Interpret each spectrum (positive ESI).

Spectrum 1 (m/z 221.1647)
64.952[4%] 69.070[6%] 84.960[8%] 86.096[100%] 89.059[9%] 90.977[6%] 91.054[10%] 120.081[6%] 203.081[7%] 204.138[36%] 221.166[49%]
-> Likely formula C13H20N2O ([M+H]+, ion C13H21N2O+). Class: Benzene and substituted derivatives. Retention 1.7 min.
Possible structures for C13H20N2O [M+H]+ (probability): 0.23 N-(5-aminopentyl)-2-phenylacetamide, NCCCCCNC(=O)Cc1ccccc1 (in silico) | 0.77 other
Assigned peaks: m/z 69.070 C5H9+ | m/z 86.096 C5H12N+ | m/z 91.054 C7H7+ | m/z 120.081 C8H10N+ | m/z 204.138 C13H18NO+ loss of NH3 | m/z 221.166 precursor

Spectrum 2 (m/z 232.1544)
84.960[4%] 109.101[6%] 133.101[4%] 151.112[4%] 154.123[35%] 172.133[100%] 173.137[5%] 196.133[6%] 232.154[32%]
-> The ion is C11H22NO4+. Retention 2.2 min.
Assigned peaks: m/z 109.101 C8H13+ | m/z 154.123 C9H16NO+ loss of C2H6O3 | m/z 172.133 C9H18NO2+ loss of C2H4O2 | m/z 196.133 C11H18NO2+ loss of 2 H2O | m/z 232.154 precursor

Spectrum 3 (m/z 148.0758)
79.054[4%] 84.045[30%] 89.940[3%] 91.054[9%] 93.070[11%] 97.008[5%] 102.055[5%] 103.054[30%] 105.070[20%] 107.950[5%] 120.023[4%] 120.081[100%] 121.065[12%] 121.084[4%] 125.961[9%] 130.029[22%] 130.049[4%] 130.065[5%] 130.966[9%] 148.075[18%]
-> The ion is C9H10NO+. Retention 2.5 min.
Possible structures for C9H11NO2 [M+H-H2O]+ (probability): 0.18 Phenylalanine, NC(Cc1ccccc1)C(=O)O | 0.82 other
Assigned peaks: m/z 84.045 C4H6NO+ loss of C5H4 | m/z 91.054 C7H7+ loss of C2H3NO | m/z 93.070 C7H9+ loss of C2HNO | m/z 103.054 C8H7+ loss of CH3NO | m/z 105.070 C8H9+ loss of HNCO | m/z 120.081 C8H10N+ loss of CO | m/z 121.065 C8H9O+ loss of HCN | m/z 130.065 C9H8N+ loss of H2O | m/z 148.075 precursor

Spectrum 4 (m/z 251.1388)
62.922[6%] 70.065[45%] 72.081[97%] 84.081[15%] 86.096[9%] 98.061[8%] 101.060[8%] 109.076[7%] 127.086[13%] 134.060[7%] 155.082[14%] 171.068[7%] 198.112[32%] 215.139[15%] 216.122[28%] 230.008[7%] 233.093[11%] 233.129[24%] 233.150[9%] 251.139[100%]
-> The ion is C13H19N2O3+. Retention 0.7 min.
Assigned peaks: m/z 70.065 C4H8N+ | m/z 72.081 C4H10N+ | m/z 84.081 C5H10N+ | m/z 86.096 C5H12N+ | m/z 98.061 C5H8NO+ | m/z 101.060 C5H9O2+ | m/z 109.076 C6H9N2+ | m/z 127.086 C6H11N2O+ | m/z 134.060 C8H8NO+ | m/z 155.082 C7H11N2O2+ loss of C6H8O | m/z 198.112 C10H16NO3+ loss of C3H3N | m/z 233.129 C13H17N2O2+ loss of H2O | m/z 251.139 precursor

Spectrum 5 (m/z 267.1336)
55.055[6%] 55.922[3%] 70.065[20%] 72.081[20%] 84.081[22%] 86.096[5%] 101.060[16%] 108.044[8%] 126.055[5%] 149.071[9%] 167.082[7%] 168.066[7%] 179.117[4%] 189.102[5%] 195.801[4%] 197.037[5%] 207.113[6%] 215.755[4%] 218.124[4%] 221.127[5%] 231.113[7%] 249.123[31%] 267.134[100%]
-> Tentative composition C13H19N2O4+. Retention 0.6 min.
Possible structures for C13H18N2O4 [M+H]+ (probability): 0.16 COc1cc(OC)nc(C2CCCCC2C(=O)O)n1 | 0.84 other
Assigned peaks: m/z 55.055 C4H7+ | m/z 70.065 C4H8N+ | m/z 72.081 C4H10N+ | m/z 84.081 C5H10N+ | m/z 86.096 C5H12N+ | m/z 101.060 C5H9O2+ | m/z 108.044 C6H6NO+ | m/z 126.055 C6H8NO2+ | m/z 149.071 C8H9N2O+ | m/z 167.082 C8H11N2O2+ | m/z 168.066 C8H10NO3+ loss of C5H9NO | m/z 189.102 C11H13N2O+ loss of C2H6O3 | m/z 207.113 C11H15N2O2+ loss of C2H4O2 | m/z 231.113 C13H15N2O2+ loss of 2 H2O | m/z 249.123 C13H17N2O3+ loss of H2O | m/z 267.134 precursor

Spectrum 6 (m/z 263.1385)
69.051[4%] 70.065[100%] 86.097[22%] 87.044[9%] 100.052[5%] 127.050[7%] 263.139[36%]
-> Tentative composition C14H19N2O3+. Retention 1.3 min.
Assigned peaks: m/z 70.065 C4H8N+ | m/z 86.097 C5H12N+ | m/z 87.044 C4H7O2+ | m/z 127.050 C5H7N2O2+ | m/z 263.139 precursor

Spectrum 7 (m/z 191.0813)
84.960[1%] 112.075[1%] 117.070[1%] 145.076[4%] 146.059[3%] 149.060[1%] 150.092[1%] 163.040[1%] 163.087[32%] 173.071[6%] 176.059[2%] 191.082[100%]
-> The ion is C10H11N2O2+. Retention 0.7 min.
Possible structures for C10H10N2O2 [M+H]+ (probability): 0.06 6,7-dimethyl-1,4-dihydroquinoxaline-2,3-dione, Cc1cc2[nH]c(=O)c(=O)[nH]c2cc1C | 0.05 2,5-bis(aziridin-1-yl)-1,4-benzoquinone, O=C1C=C(N2CC2)C(=O)C=C1N1CC1 | 0.89 other
Assigned peaks: m/z 145.076 C9H9N2+ loss of CH2O2 | m/z 146.059 C9H8NO+ loss of CH3NO | m/z 163.087 C9H11N2O+ loss of CO | m/z 173.071 C10H9N2O+ loss of H2O | m/z 191.082 precursor

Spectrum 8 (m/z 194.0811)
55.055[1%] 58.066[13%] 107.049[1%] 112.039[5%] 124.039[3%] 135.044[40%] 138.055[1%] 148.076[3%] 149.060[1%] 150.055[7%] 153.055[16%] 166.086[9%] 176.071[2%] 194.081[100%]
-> The ion is C10H12NO3+. Retention 2.4 min.
Assigned peaks: m/z 58.066 C3H8N+ | m/z 112.039 C5H6NO2+ loss of C5H6O | m/z 124.039 C6H6NO2+ loss of C4H6O | m/z 135.044 C8H7O2+ loss of C2H5NO | m/z 148.076 C9H10NO+ loss of CH2O2 | m/z 150.055 C8H8NO2+ loss of C2H4O | m/z 153.055 C8H9O3+ loss of C2H3N | m/z 166.086 C9H12NO2+ loss of CO | m/z 176.071 C10H10NO2+ loss of H2O | m/z 194.081 precursor

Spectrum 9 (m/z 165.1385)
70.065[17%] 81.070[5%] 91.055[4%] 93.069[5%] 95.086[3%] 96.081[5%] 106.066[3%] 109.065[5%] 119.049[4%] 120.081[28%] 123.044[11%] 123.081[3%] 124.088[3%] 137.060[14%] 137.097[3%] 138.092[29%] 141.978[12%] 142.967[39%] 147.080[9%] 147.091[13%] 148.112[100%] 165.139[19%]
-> The ion is C10H17N2+. Retention 1.1 min.
Assigned peaks: m/z 70.065 C4H8N+ loss of C6H9N | m/z 81.070 C6H9+ loss of C4H8N2 | m/z 91.055 C7H7+ loss of C3H10N2 | m/z 93.069 C7H9+ loss of C3H8N2 | m/z 96.081 C6H10N+ loss of C4H7N | m/z 120.081 C8H10N+ loss of C2H7N | m/z 148.112 C10H14N+ loss of NH3 | m/z 165.139 precursor

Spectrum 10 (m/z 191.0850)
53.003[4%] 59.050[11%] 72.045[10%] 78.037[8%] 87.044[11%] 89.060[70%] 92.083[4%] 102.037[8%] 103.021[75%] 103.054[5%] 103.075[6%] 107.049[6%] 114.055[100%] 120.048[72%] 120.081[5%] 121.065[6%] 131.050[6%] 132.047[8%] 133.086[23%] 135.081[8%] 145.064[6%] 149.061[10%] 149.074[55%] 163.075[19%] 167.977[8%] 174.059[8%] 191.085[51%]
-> Likely formula C7H14N2O2S ([M+H]+, ion C7H15N2O2S+). Class: Carboxylic acids and derivatives. Retention 2.5 min.
Assigned peaks: m/z 53.003 C3HO+ | m/z 59.050 C3H7O+ | m/z 72.045 C3H6NO+ | m/z 78.037 C2H8NS+ | m/z 87.044 C4H7O2+ | m/z 102.037 C4H8NS+ loss of C3H7NO2 | m/z 103.021 C4H7OS+ loss of C3H8N2O | m/z 103.075 C5H11O2+ loss of C2H4N2S | m/z 107.049 C7H7O+ loss of H8N2OS | m/z 114.055 C5H8NO2+ loss of C2H7NS | m/z 120.048 C4H10NOS+ loss of C3H5NO | m/z 132.047 C5H10NOS+ loss of C2H5NO | m/z 149.074 C5H13N2OS+ loss of C2H2O | m/z 174.059 C7H12NO2S+ loss of NH3 | m/z 191.085 precursor

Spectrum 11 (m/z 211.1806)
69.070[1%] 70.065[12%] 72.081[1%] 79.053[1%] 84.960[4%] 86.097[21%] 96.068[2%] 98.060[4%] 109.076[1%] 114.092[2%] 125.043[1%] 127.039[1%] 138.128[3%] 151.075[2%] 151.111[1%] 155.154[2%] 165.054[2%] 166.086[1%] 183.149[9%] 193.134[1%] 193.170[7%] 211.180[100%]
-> Tentative composition C12H23N2O+. Retention 2.5 min.
Assigned peaks: m/z 69.070 C5H9+ | m/z 70.065 C4H8N+ | m/z 72.081 C4H10N+ | m/z 79.053 C6H7+ | m/z 86.097 C5H12N+ | m/z 98.060 C5H8NO+ | m/z 109.076 C6H9N2+ | m/z 114.092 C6H12NO+ loss of C6H11N | m/z 138.128 C9H16N+ loss of C3H7NO | m/z 151.111 C10H15O+ loss of C2H8N2 | m/z 155.154 C9H19N2+ loss of C3H4O | m/z 183.149 C10H19N2O+ loss of C2H4 | m/z 193.170 C12H21N2+ loss of H2O | m/z 211.180 precursor

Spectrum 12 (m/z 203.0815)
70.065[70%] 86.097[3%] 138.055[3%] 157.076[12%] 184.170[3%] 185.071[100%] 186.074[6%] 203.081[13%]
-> Likely formula C11H10N2O2 ([M+H]+, ion C11H11N2O2+). Retention 2.1 min.
Possible structures for C11H10N2O2 [M+H]+ (probability): 0.19 Vasicinone, O=c1c2ccccc2nc2n1CCC2O | 0.81 other
Assigned peaks: m/z 157.076 C10H9N2+ loss of CH2O2 | m/z 185.071 C11H9N2O+ loss of H2O | m/z 203.081 precursor

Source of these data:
Source: Homo sapiens
Instrument: Q Exactive
Preparation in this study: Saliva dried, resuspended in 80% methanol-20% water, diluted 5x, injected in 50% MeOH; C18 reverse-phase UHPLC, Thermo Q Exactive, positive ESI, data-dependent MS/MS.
This injection: extract: 80% methanol; time: 16:00 h; material: saliva
Dataset: SEED - Saliva Dataset
Keywords: saliva, human, SEED
